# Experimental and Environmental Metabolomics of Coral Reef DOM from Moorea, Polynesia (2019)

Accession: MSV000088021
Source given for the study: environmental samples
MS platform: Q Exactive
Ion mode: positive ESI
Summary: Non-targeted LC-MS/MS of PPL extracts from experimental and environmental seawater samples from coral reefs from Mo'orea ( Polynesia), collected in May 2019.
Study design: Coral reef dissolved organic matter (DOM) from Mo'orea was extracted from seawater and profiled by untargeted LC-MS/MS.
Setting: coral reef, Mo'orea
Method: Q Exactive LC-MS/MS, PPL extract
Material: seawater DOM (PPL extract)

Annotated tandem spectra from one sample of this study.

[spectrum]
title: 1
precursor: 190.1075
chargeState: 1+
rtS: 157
* 127.0755 -> 100 = C7H11O2+ loss of CH5NO2
* 173.0811 -> 98 = C8H13O4+ loss of NH3
* 155.0704 -> 44 = C8H11O3+ loss of H2O + NH3
* 137.0598 -> 36 = C8H9O2+ loss of 2 H2O + NH3
* 109.0649 -> 22 = C7H9O+ loss of CH7NO3
* 141.0547 -> 14 = C7H9O3+ loss of CH7NO
* 81.0701 -> 11 = C6H9+ loss of C2H7NO4
* 85.0650 -> 10 = C5H9O+ loss of C3H7NO3
* 95.0492 -> 7 = C6H7O+ loss of C2H9NO3
* 93.0700 -> 4
* 113.0598 -> 3
* 111.0805 -> 2
* 99.0442 -> 2
* 79.0545 -> 2
* 172.1335 -> 1
* 162.0665 -> 1
Assignment: The ion is C8H16NO4+.

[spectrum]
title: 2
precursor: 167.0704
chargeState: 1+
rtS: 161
* 149.0598 -> 100 = C9H9O2+ loss of H2O
* 167.0703 -> 79 = precursor
* 125.0598 -> 52 = C7H9O2+ loss of C2H2O
* 109.0649 -> 28 = C7H9O+ loss of C2H2O2
* 121.0649 -> 28 = C8H9O+ loss of CH2O2
* 97.0649 -> 20 = C6H9O+ loss of C3H2O2
* 93.0700 -> 18 = C7H9+ loss of C2H2O3
* 107.0856 -> 17
* 91.0543 -> 15 = C7H7+ loss of C2H4O3
* 125.0961 -> 12
* 97.0285 -> 12 = C5H5O2+ loss of C4H6O
* 79.0545 -> 11 = C6H7+ loss of C3H4O3
* 123.0805 -> 11
* 139.0754 -> 11 = C8H11O2+ loss of CO
* 81.0701 -> 11 = C6H9+ loss of C3H2O3
* 111.0805 -> 10 = C7H11O+ loss of C2O2
* 149.0960 -> 9
* 95.0856 -> 9 = C7H11+ loss of C2O3
Assignment: The ion is C9H11O3+.

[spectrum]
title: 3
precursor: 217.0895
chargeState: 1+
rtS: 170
* 217.0894 -> 100 = precursor
* 167.1068 -> 76 = C10H15O2+ loss of H2OS
* 109.0649 -> 69 = C7H9O+ loss of C3H8O2S
* 117.0370 -> 59 = C5H9OS+ loss of C5H8O2
* 199.0790 -> 49 = C10H15O2S+ loss of H2O
* 149.0963 -> 42
* 133.0319 -> 39 = C5H9O2S+ loss of C5H8O
* 125.0962 -> 33 = C8H13O+ loss of C2H4O2S
* 159.0476 -> 32 = C7H11O2S+ loss of C3H6O
* 181.0861 -> 30 = C10H13O3+ loss of H4S
* 93.0700 -> 28 = C7H9+ loss of C3H8O3S
* 153.0912 -> 24 = C9H13O2+ loss of CH4OS
* 107.0856 -> 22 = C8H11+ loss of C2H6O3S
* 95.0492 -> 21 = C6H7O+ loss of C4H10O2S
* 95.0856 -> 21 = C7H11+ loss of C3H6O3S
* 85.0649 -> 18 = C5H9O+ loss of C5H8O2S
* 131.0857 -> 17 = C10H11+ loss of H6O3S
* 181.0684 -> 15 = C10H13OS+ loss of 2 H2O
Assignment: Ion formula probably C10H17O3S+.

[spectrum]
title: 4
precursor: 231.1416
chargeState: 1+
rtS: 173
* 111.0805 -> 100 = C7H11O+ loss of C5H12OS
* 109.1013 -> 100 = C8H13+ loss of C4H10O2S
* 169.1224 -> 90 = C10H17O2+ loss of C2H6S
* 127.1118 -> 82 = C8H15O+ loss of C4H8OS
* 231.1389 -> 11 = precursor
* 95.0856 -> 11 = C7H11+ loss of C5H12O2S
* 95.0492 -> 10 = C6H7O+ loss of C6H16OS
* 93.0700 -> 9 = C7H9+ loss of C5H14O2S
* 153.0911 -> 8 = C9H13O2+ loss of C3H10S
* 167.1068 -> 7 = C10H15O2+ loss of C2H8S
* 81.0701 -> 6 = C6H9+ loss of C6H14O2S
* 155.0704 -> 6
* 125.0962 -> 6 = C8H13O+ loss of C4H10OS
* 107.0856 -> 6 = C8H11+ loss of C4H12O2S
* 135.0805 -> 5
* 99.0441 -> 4 = C5H7O2+ loss of C7H16S
* 109.0650 -> 4 = C7H9O+ loss of C5H14OS
* 151.1119 -> 3
Assignment: The ion is C12H23O2S+.

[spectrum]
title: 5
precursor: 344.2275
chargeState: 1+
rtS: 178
* 130.1592 -> 100
* 89.0599 -> 40 = C4H9O2+
* 133.0861 -> 30
* 327.2018 -> 14 = C14H31O8+ loss of NH3
* 177.1124 -> 6 = C8H17O4+ loss of C6H17NO4
* 154.0865 -> 5 = C8H12NO2+ loss of C6H22O6
* 172.0971 -> 3
* 309.0975 -> 2
* 309.1341 -> 2
* 87.0443 -> 2
* 197.1288 -> 2
* 291.1228 -> 2
* 291.0864 -> 2
* 283.1751 -> 2
* 239.1492 -> 1
* 203.1067 -> 1
* 327.1116 -> 1
* 115.0562 -> 1
Assignment: The ion is C14H34NO8+. Likely class: Organooxygen compounds.

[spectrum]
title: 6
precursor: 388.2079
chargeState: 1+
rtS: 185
* 172.0969 -> 100 = C8H14NO3+
* 154.0864 -> 56 = C8H12NO2+
* 243.1342 -> 30 = C11H19N2O4+ loss of C6H11NO3
* 370.1974 -> 22 = C17H28N3O6+ loss of H2O
* 242.1501 -> 20 = C11H20N3O3+ loss of C6H10O4
* 360.2133 -> 18 = C16H30N3O6+ loss of CO
* 225.1237 -> 11 = C11H17N2O3+ loss of C6H13NO4
* 342.2028 -> 6 = C16H28N3O5+ loss of CH2O2
* 130.1591 -> 5 = C8H20N+
* 353.1233 -> 4
* 335.1129 -> 4
* 352.1869 -> 3
* 307.1177 -> 3
* 224.1397 -> 2
* 289.1075 -> 2
* 171.1130 -> 2
* 353.0862 -> 2
* 87.0442 -> 2
Assignment: Likely formula C17H29N3O7 ([M+H]+, ion C17H30N3O7+).

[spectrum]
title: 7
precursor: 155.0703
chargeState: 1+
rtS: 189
* 95.0492 -> 100 = C6H7O+ loss of C2H4O2
* 99.0441 -> 51 = C5H7O2+ loss of C3H4O
* 93.0700 -> 19 = C7H9+ loss of CH2O3
* 97.0648 -> 19 = C6H9O+ loss of C2H2O2
* 95.0855 -> 9
* 137.0962 -> 7
* 109.0649 -> 7 = C7H9O+ loss of CH2O2
* 109.1012 -> 6
* 113.0597 -> 4 = C6H9O2+ loss of C2H2O
* 85.0649 -> 4
* 137.0599 -> 4
* 81.0701 -> 3
* 127.0754 -> 3
* 155.0710 -> 2 = precursor
* 79.0545 -> 2
* 119.0856 -> 2
* 91.0543 -> 2
* 107.0856 -> 1
Assignment: The ion is C8H11O3+.

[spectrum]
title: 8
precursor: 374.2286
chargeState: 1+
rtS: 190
* 186.1126 -> 100 = C9H16NO3+ loss of C8H16N2O3
* 154.0864 -> 80 = C8H12NO2+
* 374.2294 -> 75 = precursor
* 172.0969 -> 69 = C8H14NO3+
* 357.2022 -> 9 = C17H29N2O6+ loss of NH3
* 356.2180 -> 8 = C17H30N3O5+ loss of H2O
* 171.1130 -> 6 = C8H15N2O2+
* 203.1392 -> 5 = C9H19N2O3+ loss of C8H13NO3
* 168.1021 -> 3
* 339.1079 -> 3
* 126.0914 -> 3
* 110.0602 -> 3
* 321.1339 -> 3
* 321.0973 -> 2
* 82.0652 -> 2
* 189.1236 -> 2
* 293.1023 -> 2
* 185.1286 -> 2
Assignment: The ion is C17H32N3O6+.

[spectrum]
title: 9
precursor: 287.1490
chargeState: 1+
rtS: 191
* 125.0598 -> 100 = C7H9O2+ loss of C7H14O4
* 251.1281 -> 49 = C14H19O4+ loss of 2 H2O
* 209.1174 -> 31 = C12H17O3+ loss of C2H6O3
* 127.0754 -> 24 = C7H11O2+ loss of C7H12O4
* 101.0598 -> 22 = C5H9O2+ loss of C9H14O4
* 139.0755 -> 19 = C8H11O2+ loss of C6H12O4
* 99.0441 -> 19 = C5H7O2+ loss of C9H16O4
* 109.0650 -> 18 = C7H9O+ loss of C7H14O5
* 233.1175 -> 17 = C14H17O3+ loss of 3 H2O
* 205.1225 -> 16 = C13H17O2+ loss of CH6O4
* 111.0805 -> 15 = C7H11O+ loss of C7H12O5
* 269.1390 -> 13 = C14H21O5+ loss of H2O
* 107.0857 -> 12 = C8H11+ loss of C6H12O6
* 215.1070 -> 12 = C14H15O2+ loss of H8O4
* 191.1067 -> 12 = C12H15O2+ loss of C2H8O4
* 97.0649 -> 11 = C6H9O+ loss of C8H14O5
* 123.0805 -> 11
* 95.0857 -> 10 = C7H11+ loss of C7H12O6
Assignment: The ion is C14H23O6+.

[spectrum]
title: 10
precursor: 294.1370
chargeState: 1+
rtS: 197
* 165.0370 -> 100 = C9H9OS+ loss of C3H15NO4
* 259.1001 -> 80 = C12H19O4S+ loss of H2O + NH3
* 119.0856 -> 41 = C9H11+ loss of C3H13NO5S
* 159.1170 -> 30 = C12H15+ loss of H9NO5S
* 181.0684 -> 25 = C10H13OS+ loss of C2H11NO4
* 163.0578 -> 22 = C10H11S+ loss of C2H13NO5
* 177.1274 -> 18
* 137.0962 -> 18 = C9H13O+ loss of C3H11NO4S
* 223.0787 -> 12 = C12H15O2S+ loss of H9NO3
* 195.1381 -> 11 = C12H19O2+ loss of H5NO3S
* 95.0856 -> 10 = C7H11+ loss of C5H13NO5S
* 93.0700 -> 9 = C7H9+
* 135.1170 -> 9 = C10H15+ loss of C2H9NO5S
* 241.0893 -> 8 = C12H17O3S+ loss of 2 H2O + NH3
* 120.0809 -> 7
* 294.1354 -> 6 = precursor
* 177.1040 -> 6
* 154.0864 -> 5 = C8H12NO2+ loss of C4H12O3S
Assignment: Likely formula C12H20O5S ([M+NH4]+, ion C12H24NO5S+).

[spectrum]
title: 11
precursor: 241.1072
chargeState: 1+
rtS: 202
* 181.0860 -> 100 = C10H13O3+ loss of C2H4O2
* 99.0441 -> 58 = C5H7O2+ loss of C7H10O3
* 223.0970 -> 54 = C12H15O4+ loss of H2O
* 177.0912 -> 41 = C11H13O2+ loss of CH2O2 + H2O
* 205.0861 -> 38 = C12H13O3+ loss of 2 H2O
* 195.1017 -> 37 = C11H15O3+ loss of CH2O2
* 163.0755 -> 33 = C10H11O2+ loss of C2H6O3
* 135.0805 -> 31
* 223.1320 -> 28
* 95.0492 -> 27 = C6H7O+ loss of C6H10O4
* 205.1224 -> 24
* 111.0805 -> 24 = C7H11O+ loss of C5H6O4
* 226.0661 -> 20
* 109.0649 -> 18 = C7H9O+ loss of C5H8O4
* 159.0806 -> 17 = C11H11O+ loss of CH6O4
* 121.0648 -> 17 = C8H9O+ loss of C4H8O4
* 153.0911 -> 17 = C9H13O2+ loss of C3H4O3
* 107.0856 -> 16 = C8H11+ loss of C4H6O5
Assignment: Likely formula C12H16O5 ([M+H]+, ion C12H17O5+).

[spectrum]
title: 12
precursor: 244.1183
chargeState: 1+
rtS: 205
* 113.0598 -> 100 = C6H9O2+ loss of C5H9NO3
* 227.0917 -> 61 = C11H15O5+ loss of NH3
* 209.0812 -> 42 = C11H13O4+ loss of H2O + NH3
* 97.0285 -> 41 = C5H5O2+ loss of C6H13NO3
* 163.0755 -> 26 = C10H11O2+ loss of CH7NO3
* 99.0441 -> 25 = C5H7O2+ loss of C6H11NO3
* 191.0704 -> 24 = C11H11O3+ loss of 2 H2O + NH3
* 181.0861 -> 19 = C10H13O3+ loss of CH5NO2
* 209.1166 -> 14
* 191.1067 -> 14
* 149.0963 -> 13
* 111.0442 -> 12 = C6H7O2+ loss of C5H11NO3
* 135.0806 -> 11
* 101.0598 -> 11 = C5H9O2+ loss of C6H9NO3
* 129.0547 -> 8 = C6H9O3+ loss of C5H9NO2
* 244.1169 -> 8 = precursor
* 149.0599 -> 8 = C9H9O2+ loss of C2H9NO3
* 227.1248 -> 6
Assignment: The ion is C11H18NO5+.

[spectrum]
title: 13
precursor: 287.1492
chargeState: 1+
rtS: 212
* 125.0598 -> 100 = C7H9O2+ loss of C7H14O4
* 251.1282 -> 44 = C14H19O4+ loss of 2 H2O
* 209.1173 -> 34 = C12H17O3+ loss of C2H6O3
* 127.0754 -> 25 = C7H11O2+ loss of C7H12O4
* 101.0598 -> 21 = C5H9O2+ loss of C9H14O4
* 107.0856 -> 19 = C8H11+ loss of C6H12O6
* 167.1068 -> 18 = C10H15O2+ loss of C4H8O4
* 99.0441 -> 17 = C5H7O2+ loss of C9H16O4
* 205.1226 -> 17 = C13H17O2+ loss of CH6O4
* 233.1175 -> 16 = C14H17O3+ loss of 3 H2O
* 139.0754 -> 15 = C8H11O2+ loss of C6H12O4
* 109.0649 -> 14 = C7H9O+ loss of C7H14O5
* 111.0805 -> 12 = C7H11O+ loss of C7H12O5
* 269.1394 -> 12 = C14H21O5+ loss of H2O
* 147.1169 -> 12 = C11H15+ loss of C3H8O6
* 125.0961 -> 12 = C8H13O+ loss of C6H10O5
* 97.0649 -> 11 = C6H9O+ loss of C8H14O5
* 191.1068 -> 10 = C12H15O2+ loss of C2H8O4
Assignment: Likely formula C14H22O6 ([M+H]+, ion C14H23O6+).

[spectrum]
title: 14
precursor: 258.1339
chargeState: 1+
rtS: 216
* 241.1072 -> 100 = C12H17O5+ loss of NH3
* 223.0967 -> 84 = C12H15O4+ loss of H2O + NH3
* 205.0860 -> 44 = C12H13O3+ loss of 2 H2O + NH3
* 177.0911 -> 40 = C11H13O2+ loss of CH7NO3
* 181.0860 -> 38 = C10H13O3+ loss of C2H7NO2
* 195.1017 -> 22 = C11H15O3+ loss of CH5NO2
* 159.0806 -> 19 = C11H11O+ loss of CH9NO4
* 199.0965 -> 18 = C10H15O4+ loss of C2H5NO
* 153.0911 -> 17 = C9H13O2+ loss of C3H7NO3
* 163.0754 -> 13 = C10H11O2+ loss of C2H9NO3
* 111.0441 -> 12 = C6H7O2+ loss of C6H13NO3
* 135.0805 -> 10
* 161.0963 -> 10 = C11H13O+ loss of CH7NO4
* 95.0492 -> 9 = C6H7O+ loss of C6H13NO4
* 187.0754 -> 9 = C12H11O2+ loss of H9NO3
* 97.0285 -> 7 = C5H5O2+ loss of C7H15NO3
* 107.0856 -> 6 = C8H11+ loss of C4H9NO5
* 125.0598 -> 6 = C7H9O2+ loss of C5H11NO3
Assignment: Likely formula C12H16O5 ([M+NH4]+, ion C12H20NO5+).

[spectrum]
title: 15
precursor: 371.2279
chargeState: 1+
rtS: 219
* 89.0598 -> 100 = C4H9O2+ (*CCOCCO)
* 133.0861 -> 59
* 177.1124 -> 12 = C8H17O4+ (*CCOCCOCCOCCO)
* 371.2280 -> 5 = precursor
* 87.0442 -> 4
* 109.0649 -> 2
* 99.0442 -> 2
* 107.0704 -> 2
* 95.0492 -> 2
* 131.0705 -> 2
* 283.1754 -> 1
* 123.0807 -> 1
* 336.1128 -> 1
* 327.2021 -> 1
* 135.0806 -> 1
* 125.0599 -> 1
* 165.0909 -> 1
* 93.0699 -> 1
Assignment: [M+H]+ of C16H34O9: Octaethylene glycol, OCCOCCOCCOCCOCCOCCOCCOCCO. Likely class: Organooxygen compounds.
Possible structures for C16H34O9 [M+H]+ (probability): Octaethylene glycol, OCCOCCOCCOCCOCCOCCOCCOCCO, p=0.91 | not listed, p=0.09

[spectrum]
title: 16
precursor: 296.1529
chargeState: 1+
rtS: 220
* 161.1327 -> 100 = C12H17+ loss of H9NO5S
* 121.1013 -> 38
* 105.0700 -> 24 = C8H9+ loss of C4H17NO5S
* 197.1537 -> 16 = C12H21O2+ loss of H5NO3S
* 179.1432 -> 14
* 279.1250 -> 7
* 81.0701 -> 5 = C6H9+
* 119.0857 -> 5 = C9H11+ loss of C3H15NO5S
* 103.0391 -> 4 = C4H7O3+ loss of C8H19NO2S
* 93.0700 -> 3
* 109.1013 -> 3
* 89.0598 -> 2
* 87.0442 -> 2
* 131.0705 -> 1
* 95.0856 -> 1
* 133.1011 -> 1
* 123.0806 -> 1
* 79.0545 -> 1
Assignment: Ion formula probably C12H26NO5S+.

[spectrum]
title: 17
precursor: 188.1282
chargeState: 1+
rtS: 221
* 153.0911 -> 100 = C9H13O2+ loss of H2O + NH3
* 171.1016 -> 37 = C9H15O3+ loss of NH3
* 125.0962 -> 31 = C8H13O+ loss of CH5NO2
* 107.0856 -> 21 = C8H11+ loss of CH7NO3
* 135.0805 -> 12
* 93.0699 -> 10
* 111.0805 -> 6 = C7H11O+ loss of C2H7NO2
* 81.0701 -> 3 = C6H9+ loss of C3H9NO3
* 109.0649 -> 2 = C7H9O+ loss of C2H9NO2
* 95.0492 -> 2 = C6H7O+ loss of C3H11NO2
* 142.0947 -> 1
* 152.0790 -> 1
* 124.0839 -> 1
* 109.1013 -> 1
Assignment: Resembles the [M+NH4]+ spectrum of gamma-Octanolactone (CCCCC1CCC(=O)O1, m/z 160.1332); the precursor differs by +CO. (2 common, 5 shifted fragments) So [M+NH4]+ of C9H14O3. Treat the relationship as a lead only.

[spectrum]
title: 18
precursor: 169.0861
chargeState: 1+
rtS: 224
* 123.0804 -> 100
* 151.0754 -> 93 = C9H11O2+ loss of H2O
* 109.0649 -> 93 = C7H9O+ loss of C2H4O2
* 111.0441 -> 49 = C6H7O2+ loss of C3H6O
* 169.0860 -> 35 = precursor
* 81.0700 -> 33 = C6H9+ loss of C3H4O3
* 95.0855 -> 29 = C7H11+ loss of C2H2O3
* 99.0441 -> 28
* 141.0910 -> 26 = C8H13O2+ loss of CO
* 95.0492 -> 21 = C6H7O+ loss of C3H6O2
* 107.0856 -> 19 = C8H11+ loss of CH2O3
* 127.0754 -> 19 = C7H11O2+ loss of C2H2O
* 111.0804 -> 14 = C7H11O+ loss of C2H2O2
* 105.0700 -> 11
* 79.0544 -> 9 = C6H7+ loss of C3H6O3
* 93.0699 -> 9 = C7H9+ loss of C2H4O3
* 97.0648 -> 9 = C6H9O+ loss of C3H4O2
* 125.0597 -> 9 = C7H9O2+ loss of C2H4O
Assignment: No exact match. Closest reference: 3,4-dihydroxyphenylglycol, OCC(O)c1ccc(O)c(O)c1 ([M+H-H2O]+ 153.0546), shifted by +16.0313 (+CH4). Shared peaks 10, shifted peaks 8. Ion formula C9H13O3+. Treat the relationship as a lead only.

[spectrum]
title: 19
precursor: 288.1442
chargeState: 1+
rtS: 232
* 253.1071 -> 100 = C13H17O5+ loss of H2O + NH3
* 235.0966 -> 92 = C13H15O4+ loss of 2 H2O + NH3
* 183.1016 -> 57 = C10H15O3+ loss of C3H7NO3
* 207.1017 -> 41 = C12H15O3+ loss of CH7NO3
* 271.1177 -> 31 = C13H19O6+ loss of NH3
* 193.0860 -> 31 = C11H13O3+ loss of C2H9NO3
* 217.0861 -> 31 = C13H13O3+ loss of H9NO3
* 165.0911 -> 30 = C10H13O2+ loss of C3H9NO4
* 175.0754 -> 28 = C11H11O2+ loss of C2H11NO4
* 189.0910 -> 26 = C12H13O2+ loss of CH9NO4
* 123.0440 -> 17 = C7H7O2+ loss of C6H15NO4
* 125.0597 -> 14 = C7H9O2+ loss of C6H13NO4
* 99.0440 -> 11 = C5H7O2+ loss of C8H15NO4
* 225.1122 -> 11 = C12H17O4+ loss of CH5NO2
* 235.1309 -> 9
* 288.1432 -> 8 = precursor
* 137.0961 -> 8 = C9H13O+ loss of C4H9NO5
* 147.0804 -> 7 = C10H11O+ loss of C3H11NO5
Assignment: Likely formula C13H18O6 ([M+NH4]+, ion C13H22NO6+).

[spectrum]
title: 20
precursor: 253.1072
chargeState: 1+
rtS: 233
* 189.0911 -> 100 = C12H13O2+ loss of CH2O2 + H2O
* 207.1017 -> 96 = C12H15O3+ loss of CH2O2
* 175.0755 -> 89 = C11H11O2+ loss of C2H6O3
* 235.0968 -> 76 = C13H15O4+ loss of H2O
* 217.0865 -> 56 = C13H13O3+ loss of 2 H2O
* 235.1333 -> 55
* 175.1117 -> 51 = C12H15O+ loss of CH2O4
* 217.1220 -> 51
* 99.0441 -> 50 = C5H7O2+ loss of C8H10O3
* 109.0649 -> 50 = C7H9O+ loss of C6H8O4
* 123.0441 -> 45 = C7H7O2+ loss of C6H10O3
* 159.0806 -> 43 = C11H11O+ loss of C2H6O4
* 193.0859 -> 42 = C11H13O3+ loss of C2H4O2
* 147.0805 -> 40 = C10H11O+ loss of C3H6O4
* 95.0492 -> 40 = C6H7O+ loss of C7H10O4
* 161.0962 -> 36 = C11H13O+ loss of C2H4O4
* 253.1067 -> 34 = precursor
* 151.0391 -> 33 = C8H7O3+ loss of C5H10O2
Assignment: The ion is C13H17O5+. Possibly an in-source product of 19.

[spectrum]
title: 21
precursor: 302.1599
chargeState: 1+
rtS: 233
* 267.1232 -> 100 = C14H19O5+ loss of H2O + NH3
* 249.1488 -> 77
* 231.1381 -> 69
* 249.1126 -> 45 = C14H17O4+ loss of 2 H2O + NH3
* 285.1336 -> 40 = C14H21O6+ loss of NH3
* 267.1590 -> 39
* 125.0598 -> 37 = C7H9O2+ loss of C7H15NO4
* 99.0441 -> 27 = C5H7O2+
* 213.1275 -> 19
* 221.1175 -> 19 = C13H17O3+ loss of CH7NO3
* 171.1169 -> 18 = C13H15+ loss of CH9NO6
* 231.1031 -> 16
* 203.1068 -> 16 = C13H15O2+ loss of CH9NO4
* 105.0699 -> 16 = C8H9+ loss of C6H15NO6
* 207.1017 -> 13 = C12H15O3+ loss of C2H9NO3
* 139.0754 -> 12 = C8H11O2+ loss of C6H13NO4
* 121.1012 -> 11
* 95.0492 -> 10 = C6H7O+
Assignment: Likely formula C14H20O6 ([M+NH4]+, ion C14H24NO6+).

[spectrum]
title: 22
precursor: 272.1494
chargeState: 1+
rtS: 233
* 237.1124 -> 100 = C13H17O4+ loss of H2O + NH3
* 219.1018 -> 77 = C13H15O3+ loss of 2 H2O + NH3
* 255.1229 -> 48 = C13H19O5+ loss of NH3
* 191.1068 -> 35 = C12H15O2+ loss of CH7NO3
* 173.0962 -> 30 = C12H13O+ loss of CH9NO4
* 177.0911 -> 19 = C11H13O2+ loss of C2H9NO3
* 201.0911 -> 17 = C13H13O2+ loss of H9NO3
* 272.1482 -> 15 = precursor
* 149.0962 -> 12
* 159.0806 -> 12 = C11H11O+ loss of C2H11NO4
* 209.1173 -> 9 = C12H17O3+ loss of CH5NO2
* 139.0754 -> 8 = C8H11O2+ loss of C5H11NO3
* 99.0441 -> 8 = C5H7O2+ loss of C8H15NO3
* 135.0441 -> 5 = C8H7O2+ loss of C5H15NO3
* 109.0649 -> 5
* 111.0805 -> 5
* 121.0648 -> 4 = C8H9O+ loss of C5H13NO4
* 145.1013 -> 4
Assignment: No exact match. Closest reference: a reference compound, C=C1C(=O)OC2C1CCC(C)C1(CCC(=O)O1)C2(C)O ([M+NH4]+ 298.1649), shifted by -26.0157 (-C2H2). (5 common, 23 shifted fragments) Ion C13H22NO5+, neutral C13H18O5. Most simply C2H2 fewer, position undetermined. The formula is firmer than the structure.

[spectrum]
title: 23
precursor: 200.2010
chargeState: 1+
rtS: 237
* 142.1591 -> 100 = C9H20N+ loss of C3H6O
* 100.1121 -> 37 = C6H14N+ loss of C6H12O
* 200.2009 -> 26 = precursor
* 137.0962 -> 6
* 165.0911 -> 5
* 182.0895 -> 4
* 183.1017 -> 3
* 96.0525 -> 2
* 164.0789 -> 2
* 136.0840 -> 2
* 95.0856 -> 2
* 81.0701 -> 1
* 95.0492 -> 1
Assignment: Likely formula C12H25NO ([M+H]+, ion C12H26NO+).
Possible structures for C12H25NO [M+H]+ (probability): 4-(dibutylamino)butan-2-one, CCCCN(CCCC)CCC(C)=O, p=0.11 | not listed, p=0.89

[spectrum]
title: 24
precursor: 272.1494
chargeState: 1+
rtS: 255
* 237.1123 -> 100 = C13H17O4+ loss of H2O + NH3
* 219.1017 -> 97 = C13H15O3+ loss of 2 H2O + NH3
* 255.1228 -> 83 = C13H19O5+ loss of NH3
* 191.1067 -> 30 = C12H15O2+ loss of CH7NO3
* 177.0910 -> 24 = C11H13O2+ loss of C2H9NO3
* 173.0962 -> 23 = C12H13O+ loss of CH9NO4
* 149.0962 -> 22
* 209.1173 -> 18 = C12H17O3+ loss of CH5NO2
* 99.0440 -> 16 = C5H7O2+ loss of C8H15NO3
* 201.0910 -> 16 = C13H13O2+ loss of H9NO3
* 272.1480 -> 12 = precursor
* 139.0753 -> 12 = C8H11O2+ loss of C5H11NO3
* 159.0805 -> 10 = C11H11O+ loss of C2H11NO4
* 237.1470 -> 10
* 219.1378 -> 10
* 195.1016 -> 8 = C11H15O3+ loss of C2H7NO2
* 95.0491 -> 8
* 111.0804 -> 6
Assignment: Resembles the [M+NH4]+ spectrum of a known compound (C=C1C(=O)OC2C1CCC(C)C1(CCC(=O)O1)C2(C)O, m/z 298.1649); the precursor differs by -C2H2. 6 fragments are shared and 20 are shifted. Ion C13H22NO5+, neutral C13H18O5. The scaffold is a hypothesis.

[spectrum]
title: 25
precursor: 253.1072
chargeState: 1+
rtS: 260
* 217.0865 -> 100 = C13H13O3+ loss of 2 H2O
* 99.0441 -> 82 = C5H7O2+ loss of C8H10O3
* 235.1333 -> 81
* 217.1220 -> 80
* 189.0911 -> 77 = C12H13O2+ loss of CH2O2 + H2O
* 119.0492 -> 69 = C8H7O+ loss of C5H10O4
* 111.0441 -> 61 = C6H7O2+ loss of C7H10O3
* 235.0967 -> 59 = C13H15O4+ loss of H2O
* 175.1118 -> 54 = C12H15O+ loss of CH2O4
* 109.0649 -> 52 = C7H9O+ loss of C6H8O4
* 207.1018 -> 52 = C12H15O3+ loss of CH2O2
* 139.0390 -> 49 = C7H7O3+ loss of C6H10O2
* 95.0492 -> 48 = C6H7O+ loss of C7H10O4
* 209.1173 -> 46 = C12H17O3+ loss of CO2
* 177.0911 -> 44 = C11H13O2+ loss of C2H4O3
* 125.0598 -> 42 = C7H9O2+ loss of C6H8O3
* 135.0805 -> 40
* 107.0855 -> 39 = C8H11+ loss of C5H6O5
Assignment: The ion is C13H17O5+.

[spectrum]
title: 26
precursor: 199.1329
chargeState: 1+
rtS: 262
* 85.0649 -> 100 = C5H9O+ loss of C6H10O2
* 125.0961 -> 72 = C8H13O+ loss of C3H6O2
* 109.0648 -> 40 = C7H9O+ loss of C4H10O2
* 167.1067 -> 38 = C10H15O2+ loss of CH4O
* 139.1117 -> 31 = C9H15O+ loss of C2H4O2
* 107.0855 -> 29 = C8H11+ loss of C3H8O3
* 123.0804 -> 20
* 115.0754 -> 20
* 149.0961 -> 19
* 95.0492 -> 17 = C6H7O+ loss of C5H12O2
* 181.0859 -> 16
* 121.1012 -> 14
* 135.0804 -> 12
* 93.0699 -> 12 = C7H9+ loss of C4H10O3
* 131.0855 -> 11 = C10H11+ loss of CH8O3
* 199.1327 -> 11 = precursor
* 163.0753 -> 10
* 81.0701 -> 10 = C6H9+ loss of C5H10O3
Assignment: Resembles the [M+H]+ spectrum of Methyl jasmonate (CCC=CCC1C(=O)CCC1CC(=O)OC, m/z 225.1485); the precursor differs by -C2H2. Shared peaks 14, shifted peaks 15. Ion C11H19O3+, neutral C11H18O3. The link is tentative.

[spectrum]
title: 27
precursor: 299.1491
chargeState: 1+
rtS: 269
* 99.0441 -> 100 = C5H7O2+
* 125.0598 -> 38 = C7H9O2+ loss of C8H14O4
* 263.1296 -> 36
* 281.1419 -> 29
* 109.0649 -> 27 = C7H9O+ loss of C8H14O5
* 95.0492 -> 25 = C6H7O+
* 245.1182 -> 25 = C15H17O3+ loss of 3 H2O
* 93.0700 -> 21 = C7H9+
* 97.0649 -> 21 = C6H9O+
* 165.0911 -> 20 = C10H13O2+ loss of C5H10O4
* 203.1066 -> 19 = C13H15O2+ loss of C2H8O4
* 221.1175 -> 18 = C13H17O3+ loss of C2H6O3
* 133.1013 -> 16
* 107.0856 -> 16 = C8H11+ loss of C7H12O6
* 153.0911 -> 16 = C9H13O2+ loss of C6H10O4
* 123.0805 -> 16
* 163.0755 -> 16 = C10H11O2+ loss of C5H12O4
* 139.0754 -> 15 = C8H11O2+ loss of C7H12O4
Assignment: The ion is C15H23O6+.

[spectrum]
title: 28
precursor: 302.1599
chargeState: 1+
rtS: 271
* 267.1228 -> 100 = C14H19O5+ loss of H2O + NH3
* 267.1587 -> 63
* 99.0441 -> 59 = C5H7O2+
* 249.1484 -> 45
* 95.0492 -> 39 = C6H7O+
* 249.1122 -> 36 = C14H17O4+ loss of 2 H2O + NH3
* 285.1332 -> 33 = C14H21O6+ loss of NH3
* 125.0597 -> 27 = C7H9O2+ loss of C7H15NO4
* 153.0911 -> 27 = C9H13O2+ loss of C5H11NO4
* 231.1380 -> 27
* 221.1174 -> 26 = C13H17O3+ loss of CH7NO3
* 109.0649 -> 21 = C7H9O+ loss of C7H15NO5
* 167.1068 -> 20 = C10H15O2+ loss of C4H9NO4
* 101.0597 -> 19 = C5H9O2+
* 209.1173 -> 17 = C12H17O3+ loss of C2H7NO3
* 231.1016 -> 17 = C14H15O3+ loss of H9NO3
* 127.0754 -> 16 = C7H11O2+ loss of C7H13NO4
* 203.1067 -> 15 = C13H15O2+ loss of CH9NO4
Assignment: Likely formula C14H20O6 ([M+NH4]+, ion C14H24NO6+).

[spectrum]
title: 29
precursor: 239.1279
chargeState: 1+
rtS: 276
* 95.0492 -> 100 = C6H7O+ loss of C7H12O3
* 203.1067 -> 92 = C13H15O2+ loss of 2 H2O
* 221.1174 -> 81 = C13H17O3+ loss of H2O
* 179.1067 -> 81 = C11H15O2+ loss of C2H4O2
* 175.1119 -> 65 = C12H15O+ loss of CH2O2 + H2O
* 99.0441 -> 57 = C5H7O2+ loss of C8H12O2
* 161.0962 -> 55 = C11H13O+ loss of C2H6O3
* 151.1118 -> 52 = C10H15O+ loss of C3H4O3
* 133.1012 -> 47
* 181.0860 -> 46 = C10H13O3+ loss of C3H6O
* 239.1279 -> 43 = precursor
* 135.0805 -> 39
* 109.0649 -> 33 = C7H9O+ loss of C6H10O3
* 163.0754 -> 33 = C10H11O2+ loss of C3H8O2
* 93.0700 -> 29 = C7H9+ loss of C6H10O4
* 193.1224 -> 29 = C12H17O2+ loss of CH2O2
* 157.1013 -> 27 = C12H13+ loss of CH6O4
* 119.0856 -> 26 = C9H11+ loss of C4H8O4
Assignment: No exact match. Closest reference: artemisinin, CC1CCC2C(C)C(=O)OC3OC4(C)CCC1C32OO4 ([M+H-H2O]+ 265.1434), shifted by -26.0157 (-C2H2). (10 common, 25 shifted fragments) That gives C13H19O4+. The formula is firmer than the structure.
